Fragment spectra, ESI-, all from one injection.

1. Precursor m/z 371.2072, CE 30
strong (>30%): 59.0139 [C2H3O2-] 87.0091 [C3H3O3-]
medium (5-30%): 63.0681
Interpretation: Composition C19H31O7-; not identified further. Confidence 0.93. It comes off at 9.7 min.

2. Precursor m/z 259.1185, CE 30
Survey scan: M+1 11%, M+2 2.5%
strong (>30%): 59.0139 [C2H3O2-] 87.0086 [C3H3O3-] 259.1191 [precursor]
medium (5-30%): 99.0454 [C5H7O2-] 113.0614 [C6H9O2-] 127.0394 [C6H7O3-] 132.9735 143.0715 [C7H11O3-]
Interpretation: Composition C12H19O6-; not identified further. Confidence 1.00. It comes off at 9.7 min.

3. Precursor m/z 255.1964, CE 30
strong (>30%): 255.1968 [precursor]
medium (5-30%): 87.0088 [C3H3O3-]
weak (<5%): 59.0136 [C2H3O2-] 243.7681
Interpretation: Composition C15H27O3-; not identified further. Confidence 0.98. It comes off at 9.7 min.

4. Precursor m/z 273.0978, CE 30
strong (>30%): 59.0136 [C2H3O2-] 87.0089 [C3H3O3-] 213.0762 [C10H13O5-] 273.0985 [precursor]
medium (5-30%): 57.0346 [C3H5O-] 169.0877 [C9H13O3-]
Interpretation: Composition C12H17O7-; not identified further. Confidence 0.99. It comes off at 9.7 min.

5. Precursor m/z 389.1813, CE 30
strong (>30%): 59.0138 [C2H3O2-]
medium (5-30%): 87.0091 [C3H3O3-] 175.1890 317.2253
Interpretation: Composition C18H29O9-; not identified further. Confidence 0.97. It comes off at 9.7 min.

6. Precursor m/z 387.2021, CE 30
strong (>30%): 59.0138 [C2H3O2-]
medium (5-30%): 84.9476 87.0087 [C3H3O3-] 262.7058
Interpretation: Composition C19H31O8-; not identified further. Confidence 0.98. It comes off at 9.7 min.

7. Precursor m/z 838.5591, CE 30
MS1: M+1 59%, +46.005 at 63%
strong (>30%): 255.2348 267.2336 [C17H31O2-] 301.2184 303.2332 [C20H31O2-]
medium (5-30%): 306.0212 364.1631 577.8132 594.3083 764.5170
Interpretation: C46H81NO10P-; most likely C45H80NO8P as [M+HCOO]-. No structure assigned. Class: Glycerophospholipids. Confidence 0.91. It comes off at 9.7 min.

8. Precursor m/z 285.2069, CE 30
strong (>30%): 59.0139 [C2H3O2-] 267.1971 [C16H27O3-] 285.2075 [precursor]
medium (5-30%): 78.9588 87.0089 [C3H3O3-]
Interpretation: Composition C16H29O4-; not identified further. Confidence 1.00. It comes off at 9.7 min.

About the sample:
Organism or sample type: Caenorhabditis elegans
Mass spectrometer: Thermo Orbitrap ID-X Tribrid
Medium: NGM plates with OP50, 51 mM NaCl
Genotype: wild type
Material: whole worms (day 1 adults)
Time: day 1 adult
Method: negative mode lipidomics, C18
Sample metadata: sample source: C.Elegans tissue
Study: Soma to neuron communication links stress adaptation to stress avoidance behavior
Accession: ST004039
